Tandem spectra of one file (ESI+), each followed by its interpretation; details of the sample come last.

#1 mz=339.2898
strong (>30%): 339.290 [C21H39O3+ (precursor)]
medium (5-30%): 57.070 [C4H9+] 67.055 [C5H7+] 69.070 [C5H9+] 71.086 [C5H11+] 81.070 [C6H9+] 83.086 [C6H11+] 85.101 [C6H13+] 95.086 [C7H11+] 97.101 [C7H13+] 109.101 [C8H13+] 111.117 [C8H15+] 123.117 [C9H15+] 135.117 [C10H15+] 149.133 [C11H17+] 265.253 [C18H33O+] 304.307 322.318
Best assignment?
The ion is C21H39O3+. Confidence 1.00.

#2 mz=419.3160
strong (>30%): 57.070 [C4H9+] 71.086 [C5H11+] 85.101 [C6H13+] 149.024 [C8H5O3+]
medium (5-30%): 207.100 283.152
weak (<5%): 127.149 [C9H19+] 177.088
Identity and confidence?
C26H43O4+ fits the precursor and fragments; [M+H]+ of C26H42O4. Structure not assigned.

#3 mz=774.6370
strong (>30%): 184.074 [C5H15NO4P+]
medium (5-30%): 633.574
weak (<5%): 632.571
What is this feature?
[M+H]+ of PC O-36:1, C44H88NO7P (rule-based lipid annotation). Sum composition; the individual chains are not resolved.

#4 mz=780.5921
strong (>30%): 389.305 [C25H41O3+] 391.322 [C25H43O3+]
medium (5-30%): 67.055 [C5H7+] 81.070 [C6H9+] 95.086 [C7H11+] 121.101 [C9H13+] 390.275 392.290
weak (<5%): 88.112 [C5H14N+] 294.316 [C20H40N+] 740.988
What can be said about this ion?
The ion is C45H83NO7P+. Class: Glycerophospholipids. Confidence 1.00.

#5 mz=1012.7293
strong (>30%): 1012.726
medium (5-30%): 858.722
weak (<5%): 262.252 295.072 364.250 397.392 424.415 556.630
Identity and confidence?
Unassigned.

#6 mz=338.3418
strong (>30%): 303.304 [C22H39+] 321.315 [C22H41O+] 338.342 [C22H44NO+ (precursor)]
medium (5-30%): 57.070 [C4H9+] 69.070 [C5H9+] 71.086 [C5H11+] 81.070 [C6H9+] 83.086 [C6H11+] 85.101 [C6H13+] 95.086 [C7H11+] 97.101 [C7H13+] 109.101 [C8H13+] 111.117 [C8H15+] 114.091 [C6H12NO+] 121.101 [C9H13+] 135.117 [C10H15+] 149.133 [C11H17+] 163.148 [C12H19+]
What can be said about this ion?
[M+H]+ of FA 22:1 amide, C22H43NO; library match, given at the level the spectrum supports.

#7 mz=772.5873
strong (>30%): 184.074 [C5H15NO4P+] 631.567 [C41H75O4+]
Which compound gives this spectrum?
The ion is C43H83NO8P+. Class: Glycerophospholipids. Confidence 1.00.

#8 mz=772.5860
strong (>30%): 184.074 [C5H15NO4P+] 631.567 [C41H75O4+]
medium (5-30%): 95.086 [C7H11+]
weak (<5%): 265.253 [C18H33O+] 293.284 [C20H37O+] 632.570
Annotation?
The ion is C43H83NO8P+. Class: Glycerophospholipids. Confidence 1.00.

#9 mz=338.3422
strong (>30%): 321.316 [C22H41O+] 338.342 [C22H44NO+ (precursor)]
medium (5-30%): 57.070 [C4H9+] 69.070 [C5H9+] 71.086 [C5H11+] 81.070 [C6H9+] 83.086 [C6H11+] 85.101 [C6H13+] 95.086 [C7H11+] 97.101 [C7H13+] 109.102 [C8H13+] 111.117 [C8H15+] 114.091 [C6H12NO+] 121.101 [C9H13+] 128.107 [C7H14NO+] 135.117 [C10H15+] 149.132 [C11H17+] 303.304 [C22H39+]
Identity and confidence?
C22H43NO, seen as [M+H]+: FA 22:1 amide.

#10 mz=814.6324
strong (>30%): 184.073 [C5H15NO4P+]
Which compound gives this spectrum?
Ion C46H89NO8P+, likely [M+H]+ of C46H88NO8P; structure open. Confidence 0.96.

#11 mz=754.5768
strong (>30%): 363.290 [C23H39O3+] 391.321 [C25H43O3+]
medium (5-30%): 81.070 [C6H9+] 83.086 [C6H11+] 88.112 [C5H14N+] 93.070 [C7H9+] 95.086 [C7H11+] 133.032 135.117 [C10H15+] 154.808 176.157 205.201 364.261 [C18H39NO4P+] 365.307 [C23H41O3+] 392.291 [C24H40O4+•] 439.143
Identity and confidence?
The ion is C43H81NO7P+. Class: Glycerophospholipids. Confidence 1.00.

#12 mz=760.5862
strong (>30%): 184.073 [C5H15NO4P+]
Identity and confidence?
Ion C42H83NO8P+, likely [M+H]+ of C42H82NO8P; structure open. Confidence 0.94.

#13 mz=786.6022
strong (>30%): 184.073 [C5H15NO4P+]
weak (<5%): 185.077
Best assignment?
The ion is C44H85NO8P+. Confidence 1.00.

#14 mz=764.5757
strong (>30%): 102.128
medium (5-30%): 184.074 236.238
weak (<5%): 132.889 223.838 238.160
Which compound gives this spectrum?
Unassigned.

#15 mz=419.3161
strong (>30%): 57.070 [C4H9+] 71.086 [C5H11+] 85.101 [C6H13+] 149.023 [C8H5O3+]
weak (<5%): 207.101 [C12H15O3+] 320.213
Annotation?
Level 4: C26H42O4 | [M+H]+.

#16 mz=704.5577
strong (>30%): 184.074 [C5H15NO4P+] 341.305 [C21H41O3+] 364.262 [C18H39NO4P+]
medium (5-30%): 59.064 313.275 [C19H37O3+] 483.837 613.244
Annotation?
Level 3: PC O-31:1 | C39H78NO7P | [M+H]+.

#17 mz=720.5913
strong (>30%): 184.073 [C5H15NO4P+]
medium (5-30%): 59.061 168.016 270.735 347.106 579.531 605.546 618.350
What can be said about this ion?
ether phosphatidylcholine; PC O-32:0; C40H82NO7P; [M+H]+.

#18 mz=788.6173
strong (>30%): 184.074 [C5H15NO4P+]
Annotation?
Ion C44H87NO8P+, likely [M+H]+ of C44H86NO8P; structure open. Confidence 0.99.

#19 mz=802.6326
strong (>30%): 184.074 [C5H15NO4P+]
What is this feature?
phosphatidylcholine; PC 37:1; C45H88NO8P; [M+H]+.

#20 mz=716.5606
strong (>30%): 339.289 [C21H39O3+]
medium (5-30%): 59.049 [C3H7O+] 107.073 [C7H9N+•] 135.065 [C5H11O4+] 353.305 [C22H41O3+] 378.275 436.816 527.798
What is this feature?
The ion is C40H79NO7P+. Confidence 1.00.

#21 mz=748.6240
strong (>30%): 184.074 [C5H15NO4P+] 607.558
weak (<5%): 606.554
What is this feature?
ether phosphatidylcholine; PC O-34:0; C42H86NO7P; [M+H]+. Sum composition; the individual chains are not resolved.

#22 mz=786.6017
strong (>30%): 184.074 [C5H15NO4P+]
Identity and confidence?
Lipid: PC 36:2 (C44H84NO8P, [M+H]+).

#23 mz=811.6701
strong (>30%): 184.074 [C5H15NO4P+]
Best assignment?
Lipid: SM 42:3;O2 (C47H91N2O6P, [M+H]+).

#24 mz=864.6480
strong (>30%): 184.074 [C5H15NO4P+]
Best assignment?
Ion C50H91NO8P+, likely [M+H]+ of C50H90NO8P; structure open. Confidence 0.91.

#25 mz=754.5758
strong (>30%): 363.289 [C23H39O3+] 391.321 [C25H43O3+]
medium (5-30%): 67.054 [C5H7+] 81.070 [C6H9+] 95.086 [C7H11+] 121.101 [C9H13+] 364.261 [C18H39NO4P+] 392.288
weak (<5%): 93.070 [C7H9+] 109.101 [C8H13+] 135.117 [C10H15+] 266.284 [C18H36N+] 279.268 [C19H35O+]
Annotation?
The ion is C43H81NO7P+. Confidence 1.00.

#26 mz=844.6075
strong (>30%): 659.598 [C43H79O4+]
medium (5-30%): 184.074
weak (<5%): 97.102 [C7H13+]
What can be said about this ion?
[M+H]+ of PS 40:2, C46H86NO10P (rule-based lipid annotation).

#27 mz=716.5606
strong (>30%): 325.275 [C20H37O3+] 339.290 [C21H39O3+]
medium (5-30%): 60.950 83.116 353.306 [C22H41O3+] 522.587
What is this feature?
The ion is C40H79NO7P+. Confidence 1.00.

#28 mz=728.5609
strong (>30%): 337.275 [C21H37O3+] 392.292 [C20H43NO4P+]
medium (5-30%): 95.086 [C7H11+] 109.101 [C8H13+] 147.119 213.111 245.227 [C18H29+] 260.089 [C7H19NO7P+] 291.839 294.315 [C20H40N+] 339.288 514.156
Best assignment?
The ion is C41H79NO7P+. Confidence 0.99.

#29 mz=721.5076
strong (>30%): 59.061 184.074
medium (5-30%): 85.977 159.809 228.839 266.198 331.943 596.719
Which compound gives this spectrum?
Not annotated.

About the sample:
Species: Homo sapiens
MS platform: Thermo Q Exactive Orbitrap
Preparation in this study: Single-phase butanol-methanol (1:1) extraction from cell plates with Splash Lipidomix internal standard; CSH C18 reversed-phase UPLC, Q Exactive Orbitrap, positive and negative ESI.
Sample metadata: material: LNCaP AI cells; extract: butanol-methanol (1:1); method: positive polarity, reversed-phase C18; strain: LNCaP AI; chromatography: Reversed phase; Acquity CSH C18 (100 x 2.1mm, 1.7um)
Dataset: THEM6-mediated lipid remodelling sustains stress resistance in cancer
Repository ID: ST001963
